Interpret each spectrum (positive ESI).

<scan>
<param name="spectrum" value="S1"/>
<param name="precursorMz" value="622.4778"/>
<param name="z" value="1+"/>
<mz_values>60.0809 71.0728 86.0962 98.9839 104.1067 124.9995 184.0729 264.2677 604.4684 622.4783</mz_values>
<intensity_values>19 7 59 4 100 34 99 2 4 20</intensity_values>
<label>"C3H10N+" "" "C5H12N+" "H4O4P+" "C5H14NO+" "C2H6O4P+" "C5H15NO4P+" "" "C33H67NO6P+ (loss of H2O)" "C33H69NO7P+ (precursor)"</label>
</scan>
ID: Ion formula C33H69NO7P+; adduct and structure open. Class: Glycerophospholipids. RT = 225 s

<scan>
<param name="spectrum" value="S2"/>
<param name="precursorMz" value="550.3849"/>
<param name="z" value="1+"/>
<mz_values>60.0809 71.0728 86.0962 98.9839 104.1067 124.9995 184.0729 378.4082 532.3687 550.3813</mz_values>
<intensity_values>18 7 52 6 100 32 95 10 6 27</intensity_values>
<label>"C3H10N+" "" "C5H12N+" "H4O4P+" "C5H14NO+" "C2H6O4P+" "C5H15NO4P+" "C26H52N+" "" "C28H57NO7P+ (precursor)"</label>
</scan>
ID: lysophosphatidylcholine; LPC 20:1; C28H56NO7P; [M+H]+. RT = 226 s

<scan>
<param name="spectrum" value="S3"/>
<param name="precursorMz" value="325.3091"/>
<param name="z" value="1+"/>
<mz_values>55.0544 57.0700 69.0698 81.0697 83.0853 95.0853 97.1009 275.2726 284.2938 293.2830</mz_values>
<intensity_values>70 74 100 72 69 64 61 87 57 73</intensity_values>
<label>"C4H7+" "C4H9+" "C5H9+" "C6H9+" "C6H11+" "C7H11+" "C7H13+" "C20H35+ (loss of CH6O2)" "" "C20H37O+ (loss of CH4O)"</label>
</scan>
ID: Ion formula C21H41O2+; adduct and structure open. Class: Fatty Acyls. RT = 223 s

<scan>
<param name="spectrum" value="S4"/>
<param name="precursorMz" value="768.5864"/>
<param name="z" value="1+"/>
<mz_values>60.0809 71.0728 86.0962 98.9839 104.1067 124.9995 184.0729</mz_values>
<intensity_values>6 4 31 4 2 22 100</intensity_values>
<label>"C3H10N+" "" "C5H12N+" "H4O4P+" "" "C2H6O4P+" "C5H15NO4P+"</label>
</scan>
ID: [M+H]+ of PC O-36:4, C44H82NO7P (rule-based lipid annotation). RT = 228 s

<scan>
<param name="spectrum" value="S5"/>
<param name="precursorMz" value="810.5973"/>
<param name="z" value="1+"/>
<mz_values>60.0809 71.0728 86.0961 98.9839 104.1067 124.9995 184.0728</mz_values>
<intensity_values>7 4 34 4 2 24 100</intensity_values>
<label>"C3H10N+" "" "C5H12N+" "H4O4P+" "" "C2H6O4P+" "C5H15NO4P+"</label>
</scan>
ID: Level 3: PC 38:4 | C46H84NO8P | [M+H]+. RT = 226 s

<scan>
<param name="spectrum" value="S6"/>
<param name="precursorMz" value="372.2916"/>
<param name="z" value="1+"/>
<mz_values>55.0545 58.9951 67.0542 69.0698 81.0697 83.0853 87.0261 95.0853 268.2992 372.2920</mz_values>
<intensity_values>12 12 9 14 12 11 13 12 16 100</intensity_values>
<label>"C4H7+" "C2H3S+" "C5H7+" "C5H9+" "C6H9+" "C6H11+" "C4H7S+" "C7H11+" "C18H38N+" "C21H42NO2S+ (precursor)"</label>
</scan>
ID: Likely formula C21H41NO2S ([M+H]+, ion C21H42NO2S+). Class: Carboxylic acids and derivatives. RT = 228 s.
Candidates for C21H41NO2S [M+H]+, with the chance of each: CCCCCCCCCCCCCCCCCC1NC(C(=O)O)CS1 (in silico) 0.20; none of these 0.80

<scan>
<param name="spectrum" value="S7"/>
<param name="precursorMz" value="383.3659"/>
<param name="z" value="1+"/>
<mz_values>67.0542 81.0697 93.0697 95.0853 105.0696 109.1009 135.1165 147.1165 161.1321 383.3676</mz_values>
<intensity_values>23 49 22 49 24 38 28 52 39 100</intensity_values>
<label>"C5H7+" "C6H9+" "C7H9+" "C7H11+" "C8H9+" "C8H13+" "C10H15+" "C11H15+" "C12H17+" "C28H47+ (precursor)"</label>
</scan>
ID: Ion formula C28H47+; adduct and structure open. RT = 231 s.
Candidates, with the chance of each: Campesterol, CC(C)C(C)CCC(C)C1CCC2C3CC=C4CC(O)CCC4(C)C3CCC12C as [M+H-H2O]+ 0.26; 6alpha-hydroxycampestanol, CC(C)C(C)CCC(C)C1CCC2C3CC(O)C4CC(O)CCC4(C)C3CCC12C as [M+H-2H2O]+ 0.04; none of these 0.70

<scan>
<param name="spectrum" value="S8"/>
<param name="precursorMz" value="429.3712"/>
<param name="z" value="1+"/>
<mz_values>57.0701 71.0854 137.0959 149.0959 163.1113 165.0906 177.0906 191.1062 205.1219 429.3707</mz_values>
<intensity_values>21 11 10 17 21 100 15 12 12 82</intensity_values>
<label>"C4H9+" "C5H11+" "C9H13O+" "C10H13O+" "C11H15O+" "C10H13O2+" "C11H13O2+" "C12H15O2+" "C13H17O2+" "C29H49O2+ (precursor)"</label>
</scan>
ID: Ion formula C29H49O2+; adduct and structure open. Class: Prenol lipids. RT = 223 s

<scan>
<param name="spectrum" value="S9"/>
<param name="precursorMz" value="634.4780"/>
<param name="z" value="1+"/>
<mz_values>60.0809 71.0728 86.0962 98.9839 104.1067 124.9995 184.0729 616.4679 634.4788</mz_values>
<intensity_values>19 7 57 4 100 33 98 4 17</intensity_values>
<label>"C3H10N+" "" "C5H12N+" "H4O4P+" "C5H14NO+" "C2H6O4P+" "C5H15NO4P+" "" "C34H69NO7P+ (precursor)"</label>
</scan>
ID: Likely formula C34H68NO7P ([M+H]+, ion C34H69NO7P+). RT = 225 s

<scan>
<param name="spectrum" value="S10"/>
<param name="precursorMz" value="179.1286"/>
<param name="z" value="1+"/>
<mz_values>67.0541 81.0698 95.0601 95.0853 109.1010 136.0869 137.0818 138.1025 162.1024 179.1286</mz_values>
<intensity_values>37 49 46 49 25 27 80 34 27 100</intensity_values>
<label>"C5H7+" "C6H9+ (loss of C3H6N4)" "C5H7N2+ (loss of C4H8N2)" "C7H11+ (loss of C2H4N4)" "" "C7H10N3+ (loss of C2H5N)" "C6H9N4+ (loss of C3H6)" "C7H12N3+ (loss of C2H3N)" "C9H12N3+ (loss of NH3)" "C9H15N4+ (precursor)"</label>
</scan>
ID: Ion formula C9H15N4+; adduct and structure open. RT = 232 s

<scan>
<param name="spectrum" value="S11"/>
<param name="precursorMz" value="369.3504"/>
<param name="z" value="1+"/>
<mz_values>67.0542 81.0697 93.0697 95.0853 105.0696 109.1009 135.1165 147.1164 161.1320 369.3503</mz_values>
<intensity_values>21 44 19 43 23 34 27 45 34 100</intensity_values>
<label>"C5H7+" "C6H9+" "C7H9+" "C7H11+" "C8H9+" "C8H13+" "C10H15+" "C11H15+" "C12H17+" "C27H45+ (precursor)"</label>
</scan>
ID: Ion formula C27H45+; adduct and structure open. Class: Steroids and steroid derivatives. RT = 223 s

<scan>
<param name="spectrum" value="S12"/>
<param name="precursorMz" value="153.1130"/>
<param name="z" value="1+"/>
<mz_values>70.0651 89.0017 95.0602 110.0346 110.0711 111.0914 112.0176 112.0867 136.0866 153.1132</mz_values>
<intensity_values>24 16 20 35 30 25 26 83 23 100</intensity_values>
<label>"C4H8N+ (loss of C3H5N3)" "" "C5H7N2+ (loss of C2H6N2)" "" "C5H8N3+ (loss of C2H5N)" "C6H11N2+ (loss of CH2N2)" "" "C5H10N3+ (loss of C2H3N)" "C7H10N3+ (loss of NH3)" "C7H13N4+ (precursor)"</label>
</scan>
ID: Ion formula C7H13N4+; adduct and structure open. RT = 224 s

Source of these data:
Sample origin: Mus musculus
MS platform: Q Exactive
Time: 89 days
Material: stomach tissue
Stomach position: left
Method: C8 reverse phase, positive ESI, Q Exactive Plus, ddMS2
Health: uninfected
Study: Mice GIMap Stomach Positive
